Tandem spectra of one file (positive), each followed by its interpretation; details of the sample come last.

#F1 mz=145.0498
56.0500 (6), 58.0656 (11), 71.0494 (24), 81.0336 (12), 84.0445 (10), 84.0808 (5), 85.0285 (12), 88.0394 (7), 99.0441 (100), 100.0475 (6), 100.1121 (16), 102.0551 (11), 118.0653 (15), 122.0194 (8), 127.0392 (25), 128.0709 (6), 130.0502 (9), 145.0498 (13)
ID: The ion is C6H9O4+. RT = 57 s.
Peak formulas, by exact mass: 145.0498: precursor; 127.0392: C6H7O3+; 99.0441: C5H7O2+; 85.0285: C4H5O2+; 81.0336: C5H5O+; 71.0494: C4H7O+

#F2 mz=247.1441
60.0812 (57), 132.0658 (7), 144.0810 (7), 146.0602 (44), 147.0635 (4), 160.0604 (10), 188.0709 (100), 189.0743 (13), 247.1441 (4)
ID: C14H18N2O2, seen as [M+H]+. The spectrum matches Hypaphorine, C[N+](C)(C)C(Cc1c[nH]c2ccccc12)C(=O)[O-] (MSI level 2). RT = 84 s.
Peak formulas, by exact mass: 247.1441: precursor; 188.0709: C11H10NO2+; 146.0602: C9H8NO+; 144.0810: C10H10N+; 60.0812: C3H10N+ protonated trimethylamine

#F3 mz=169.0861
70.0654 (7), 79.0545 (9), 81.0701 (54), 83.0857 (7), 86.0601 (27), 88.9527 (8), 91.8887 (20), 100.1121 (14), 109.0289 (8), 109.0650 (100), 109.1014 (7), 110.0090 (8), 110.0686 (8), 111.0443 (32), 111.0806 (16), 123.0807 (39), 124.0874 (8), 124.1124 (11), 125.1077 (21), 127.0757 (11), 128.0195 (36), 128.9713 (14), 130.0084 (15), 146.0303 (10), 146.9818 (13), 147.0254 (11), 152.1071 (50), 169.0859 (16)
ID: The ion is C9H13O3+. RT = 107 s.
Peak formulas, by exact mass: 169.0859: precursor; 127.0757: C7H11O2+; 123.0807: C8H11O+; 111.0806: C7H11O+; 111.0443: C6H7O2+; 109.0650: C7H9O+; 109.0289: C6H5O2+; 83.0857: C6H11+; 81.0701: C6H9+; 79.0545: C6H7+

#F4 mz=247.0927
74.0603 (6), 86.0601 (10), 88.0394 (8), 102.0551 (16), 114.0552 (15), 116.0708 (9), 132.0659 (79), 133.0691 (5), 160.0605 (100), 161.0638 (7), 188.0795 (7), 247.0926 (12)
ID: The ion is C9H15N2O6+. Class: Carboxylic acids and derivatives. RT = 47 s.
Peak formulas, by exact mass: 247.0926: precursor; 160.0605: C6H10NO4+; 132.0659: C5H10NO3+; 116.0708: C5H10NO2+; 114.0552: C5H8NO2+; 102.0551: C4H8NO2+; 88.0394: C3H6NO2+; 86.0601: C4H8NO+; 74.0603: C3H8NO+
Possible structures (probability): O=C(O)CN(CO)CCN(CC(=O)O)CC(=O)O as [M+H-H2O]+ (0.17); C=[N+](CCN(CC(=O)O)CC(=O)O)CC(=O)O as [M]+ (0.06); something else (0.77)

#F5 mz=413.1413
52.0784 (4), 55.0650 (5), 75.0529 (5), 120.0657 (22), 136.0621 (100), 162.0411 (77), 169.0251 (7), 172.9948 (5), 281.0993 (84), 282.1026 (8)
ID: Formula C15H20N6O8, ion [M+H]+. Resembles N6-Threonylcarbamoyladenosine (CC(O)C(NC(=O)Nc1ncnc2c1ncn2C1OC(CO)C(O)C1O)C(=O)O) but not peak for peak; possibly an isomer. RT = 125 s.
Peak formulas, by exact mass: 281.0993: C10H13N6O4+; 162.0411: C6H4N5O+; 136.0621: C5H6N5+; 120.0657: C4H10NO3+

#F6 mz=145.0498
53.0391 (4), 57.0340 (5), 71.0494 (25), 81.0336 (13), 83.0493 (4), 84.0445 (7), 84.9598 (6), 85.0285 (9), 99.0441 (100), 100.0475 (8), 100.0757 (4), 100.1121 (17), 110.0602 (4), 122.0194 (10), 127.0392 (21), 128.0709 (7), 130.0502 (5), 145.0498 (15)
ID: The ion is C6H9O4+. RT = 96 s.
Peak formulas, by exact mass: 145.0498: precursor; 127.0392: C6H7O3+; 99.0441: C5H7O2+; 85.0285: C4H5O2+; 83.0493: C5H7O+; 81.0336: C5H5O+; 71.0494: C4H7O+; 57.0340: C3H5O+; 53.0391: C4H5+

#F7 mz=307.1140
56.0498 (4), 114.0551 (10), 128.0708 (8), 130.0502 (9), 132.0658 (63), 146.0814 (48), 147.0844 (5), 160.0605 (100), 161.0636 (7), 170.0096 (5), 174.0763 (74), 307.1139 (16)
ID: Likely formula C11H18N2O8 ([M+H]+, ion C11H19N2O8+). Class: Carboxylic acids and derivatives. RT = 87 s.
Peak formulas, by exact mass: 307.1139: precursor; 174.0763: C7H12NO4+; 160.0605: C6H10NO4+; 146.0814: C6H12NO3+; 132.0658: C5H10NO3+; 130.0502: C5H8NO3+; 128.0708: C6H10NO2+; 114.0551: C5H8NO2+; 56.0498: C3H6N+
Possible structures for C11H18N2O8 [M+H]+ (probability): CC(C(=O)O)N(CCN(CC(=O)O)CC(=O)O)CC(=O)O (0.14); COC(=O)CN(CCN(CC(=O)O)CC(=O)O)CC(=O)O (in silico) (0.04); CC(CN(CC(=O)O)CC(=O)O)N(CC(=O)O)CC(=O)O (0.03); something else (0.79)

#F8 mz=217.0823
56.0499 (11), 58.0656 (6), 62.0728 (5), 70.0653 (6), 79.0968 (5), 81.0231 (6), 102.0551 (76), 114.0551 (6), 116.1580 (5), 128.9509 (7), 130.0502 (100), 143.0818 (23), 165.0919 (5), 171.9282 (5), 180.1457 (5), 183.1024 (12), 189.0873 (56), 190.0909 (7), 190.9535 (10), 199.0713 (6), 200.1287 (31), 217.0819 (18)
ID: The ion is C8H13N2O5+. RT = 97 s.
Peak formulas, by exact mass: 217.0819: precursor; 199.0713: C8H11N2O4+; 189.0873: C7H13N2O4+; 143.0818: C6H11N2O2+; 130.0502: C5H8NO3+; 114.0551: C5H8NO2+; 102.0551: C4H8NO2+; 70.0653: C4H8N+; 58.0656: C3H8N+; 56.0499: C3H6N+
Possible structures (probability): Ethylenediaminetriacetic acid, O=C(O)CNCCN(CC(=O)O)CC(=O)O as [M+H-H2O]+ (0.28); 2-[4-(carboxymethyl)-3-oxopiperazin-1-yl]acetic acid, O=C(O)CN1CCN(CC(=O)O)C(=O)C1 as [M+H]+ (0.05); something else (0.67)

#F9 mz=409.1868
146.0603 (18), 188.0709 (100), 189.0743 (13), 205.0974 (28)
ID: The ion is C22H25N4O4+. RT = 60 s.
Peak formulas, by exact mass: 205.0974: C11H13N2O2+; 188.0709: C11H10NO2+; 146.0603: C9H8NO+
Possible structures for C11H12N2O2 [2M+H]+ (probability): Tryptophan, NC(Cc1c[nH]c2ccccc12)C(=O)O (0.30); something else (0.70)

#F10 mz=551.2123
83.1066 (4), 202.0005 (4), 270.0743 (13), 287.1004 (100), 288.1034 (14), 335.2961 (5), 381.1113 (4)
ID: The ion is C26H32N4NaO8+. Class: Carboxylic acids and derivatives. RT = 116 s.
Peak formulas, by exact mass: 287.1004: C13H16N2NaO4+; 270.0743: C13H13NNaO4+

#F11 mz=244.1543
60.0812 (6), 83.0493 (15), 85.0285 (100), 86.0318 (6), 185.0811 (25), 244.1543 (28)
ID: [M]+ of CAR 5:1, C12H22NO4; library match, given at the level the spectrum supports. RT = 78 s.
Peak formulas, by exact mass: 244.1543: precursor; 185.0811: C9H13O4+; 85.0285: C4H5O2+; 83.0493: C5H7O+; 60.0812: C3H10N+

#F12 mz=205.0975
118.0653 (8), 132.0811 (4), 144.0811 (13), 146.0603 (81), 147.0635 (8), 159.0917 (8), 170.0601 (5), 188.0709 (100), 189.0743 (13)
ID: [M+H]+ of Tryptophan (C11H12N2O2); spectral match. NC(Cc1c[nH]c2ccccc12)C(=O)O The spectrum does not separate it from O=C(O)CNCc1c[nH]c2ccccc12. RT = 59 s.
Peak formulas, by exact mass: 188.0709: C11H10NO2+; 170.0601: C11H8NO+; 159.0917: C10H11N2+; 146.0603: C9H8NO+; 144.0811: C10H10N+; 132.0811: C9H10N+; 118.0653: C8H8N+

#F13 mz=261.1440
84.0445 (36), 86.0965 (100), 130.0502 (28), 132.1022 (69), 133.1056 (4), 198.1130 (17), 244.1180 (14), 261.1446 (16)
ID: Putatively gamma-Glutamylleucine (C11H20N2O5, [M+H]+): CC(C)CC(NC(=O)CCC(N)C(=O)O)C(=O)O No standard was run, so an isomer is possible. RT = 64 s.
Peak formulas, by exact mass: 261.1446: precursor; 244.1180: C11H18NO5+; 198.1130: C10H16NO3+; 132.1022: C6H14NO2+; 130.0502: C5H8NO3+; 86.0965: C5H12N+; 84.0445: C4H6NO+

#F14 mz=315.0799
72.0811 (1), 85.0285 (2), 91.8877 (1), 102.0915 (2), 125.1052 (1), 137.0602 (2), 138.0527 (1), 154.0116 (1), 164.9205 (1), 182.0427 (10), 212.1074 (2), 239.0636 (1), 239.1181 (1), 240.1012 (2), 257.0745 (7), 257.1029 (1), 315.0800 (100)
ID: Level 3: C10H16N2O8 | [M+Na]+ | EDTA or isomer | O=C(O)CN(CCN(CC(=O)O)CC(=O)O)CC(=O)O. RT = 122 s.
Peak formulas, by exact mass: 315.0800: precursor; 257.0745: C8H14N2NaO6+; 239.0636: C8H12N2NaO5+; 182.0427: C6H9NNaO4+; 154.0116: C4H5NNaO4+; 138.0527: C5H9NNaO2+; 72.0811: C4H10N+

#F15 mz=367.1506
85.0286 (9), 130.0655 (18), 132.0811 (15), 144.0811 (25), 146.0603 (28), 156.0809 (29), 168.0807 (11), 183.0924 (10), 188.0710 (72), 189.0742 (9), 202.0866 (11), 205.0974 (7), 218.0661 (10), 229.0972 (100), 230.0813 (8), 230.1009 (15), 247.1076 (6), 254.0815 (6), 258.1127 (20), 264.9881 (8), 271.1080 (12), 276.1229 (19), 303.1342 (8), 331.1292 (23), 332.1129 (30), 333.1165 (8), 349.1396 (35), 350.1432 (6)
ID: Formula C17H22N2O7, ion [M+H]+. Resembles 1-beta-D-Glucopyranosyl-L-tryptophan (NC(Cc1cn(C2OC(CO)C(O)C(O)C2O)c2ccccc12)C(=O)O) but not peak for peak; possibly an isomer. RT = 60 s.
Peak formulas, by exact mass: 332.1129: C17H18NO6+; 303.1342: C16H19N2O4+; 276.1229: C15H18NO4+; 258.1127: C15H16NO3+; 230.0813: C13H12NO3+; 229.0972: C13H13N2O2+; 218.0661: C8H12NO6+; 202.0866: C12H12NO2+; 188.0710: C11H10NO2+; 183.0924: C12H11N2+; 168.0807: C12H10N+; 156.0809: C11H10N+; 146.0603: C9H8NO+; 144.0811: C10H10N+; 132.0811: C9H10N+; 130.0655: C9H8N+; 85.0286: C4H5O2+

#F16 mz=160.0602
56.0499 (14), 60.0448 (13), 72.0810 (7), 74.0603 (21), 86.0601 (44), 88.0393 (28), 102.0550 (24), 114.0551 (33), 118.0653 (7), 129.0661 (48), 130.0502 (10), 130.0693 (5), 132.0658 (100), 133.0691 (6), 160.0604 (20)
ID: The ion is C6H10NO4+. May be an in-source fragment. RT = 64 s.
Peak formulas, by exact mass: 160.0604: precursor; 132.0658: C5H10NO3+; 130.0502: C5H8NO3+; 114.0551: C5H8NO2+; 102.0550: C4H8NO2+; 88.0393: C3H6NO2+; 86.0601: C4H8NO+; 74.0603: C3H8NO+; 72.0810: C4H10N+; 60.0448: C2H6NO+; 56.0499: C3H6N+

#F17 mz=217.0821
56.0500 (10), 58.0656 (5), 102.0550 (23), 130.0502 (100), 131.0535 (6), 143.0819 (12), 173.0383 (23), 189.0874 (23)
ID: The ion is C8H13N2O5+. Class: Carboxylic acids and derivatives. RT = 49 s.
Peak formulas, by exact mass: 189.0874: C7H13N2O4+; 143.0819: C6H11N2O2+; 130.0502: C5H8NO3+; 102.0550: C4H8NO2+; 58.0656: C3H8N+; 56.0500: C3H6N+

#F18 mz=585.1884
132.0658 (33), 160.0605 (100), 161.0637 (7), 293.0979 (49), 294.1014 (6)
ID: The ion is C20H33N4O16+. Class: Carboxylic acids and derivatives. RT = 53 s.
Peak formulas, by exact mass: 293.0979: C10H17N2O8+; 160.0605: C6H10NO4+; 132.0658: C5H10NO3+
Possible structures for C10H16N2O8 [2M+H]+ (probability): EDTA, O=C(O)CN(CCN(CC(=O)O)CC(=O)O)CC(=O)O (0.30); something else (0.70)

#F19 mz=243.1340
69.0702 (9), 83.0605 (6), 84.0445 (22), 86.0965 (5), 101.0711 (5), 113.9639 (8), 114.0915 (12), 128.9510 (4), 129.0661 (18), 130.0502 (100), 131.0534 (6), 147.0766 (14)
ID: The ion is C11H19N2O4+. RT = 120 s.
Peak formulas, by exact mass: 147.0766: C5H11N2O3+; 130.0502: C5H8NO3+; 129.0661: C5H9N2O2+; 114.0915: C6H12NO+; 101.0711: C4H9N2O+; 86.0965: C5H12N+; 84.0445: C4H6NO+; 83.0605: C4H7N2+; 69.0702: C5H9+

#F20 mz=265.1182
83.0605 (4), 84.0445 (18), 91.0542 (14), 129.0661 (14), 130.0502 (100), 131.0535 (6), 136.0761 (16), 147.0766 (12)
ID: Phenylacetylglutamine, C13H16N2O4, [M+H]+, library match (level 2). SMILES c1ccccc1CC(=O)NC(CCC(N)=O)C(=O)O. RT = 122 s.
Peak formulas, by exact mass: 147.0766: C5H11N2O3+ from *NC(CCC(N)=O)C(=O)O; 136.0761: C8H10NO+ from *NC(=O)Cc1ccccc1; 130.0502: C5H8NO3+ from *C(CCC(N)=O)C(=O)O; 129.0661: C5H9N2O2+; 91.0542: C7H7+ benzyl/tropylium; 84.0445: C4H6NO+; 83.0605: C4H7N2+

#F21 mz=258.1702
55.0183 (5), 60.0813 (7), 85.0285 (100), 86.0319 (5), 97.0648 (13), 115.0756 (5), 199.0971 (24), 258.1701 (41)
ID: Lipid: CAR 6:1 (C13H23NO4, [M+H]+). RT = 130 s.
Peak formulas, by exact mass: 258.1701: precursor; 199.0971: C10H15O4+; 115.0756: C6H11O2+; 97.0648: C6H9O+; 85.0285: C4H5O2+; 60.0813: C3H10N+; 55.0183: C3H3O+

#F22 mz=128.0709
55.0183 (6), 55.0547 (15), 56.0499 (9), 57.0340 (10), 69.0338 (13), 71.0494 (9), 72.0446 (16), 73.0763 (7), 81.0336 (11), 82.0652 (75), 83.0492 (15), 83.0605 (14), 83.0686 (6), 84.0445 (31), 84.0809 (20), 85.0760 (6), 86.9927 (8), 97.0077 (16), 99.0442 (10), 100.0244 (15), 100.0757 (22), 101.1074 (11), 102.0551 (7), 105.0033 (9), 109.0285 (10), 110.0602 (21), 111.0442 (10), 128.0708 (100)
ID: The ion is C6H10NO2+. RT = 64 s.
Peak formulas, by exact mass: 128.0708: precursor; 111.0442: C6H7O2+; 110.0602: C6H8NO+; 102.0551: C4H8NO2+; 100.0757: C5H10NO+; 99.0442: C5H7O2+; 84.0809: C5H10N+; 84.0445: C4H6NO+; 83.0492: C5H7O+; 82.0652: C5H8N+; 81.0336: C5H5O+; 72.0446: C3H6NO+; 71.0494: C4H7O+; 69.0338: C4H5O+; 57.0340: C3H5O+; 56.0499: C3H6N+; 55.0547: C4H7+; 55.0183: C3H3O+
Possible structures for C6H11NO3 [M+H-H2O]+ (probability): Allysine, NC(CCCC=O)C(=O)O (0.12); something else (0.88)

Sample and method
Organism: Homo sapiens
Instrument: Q Exactive
Study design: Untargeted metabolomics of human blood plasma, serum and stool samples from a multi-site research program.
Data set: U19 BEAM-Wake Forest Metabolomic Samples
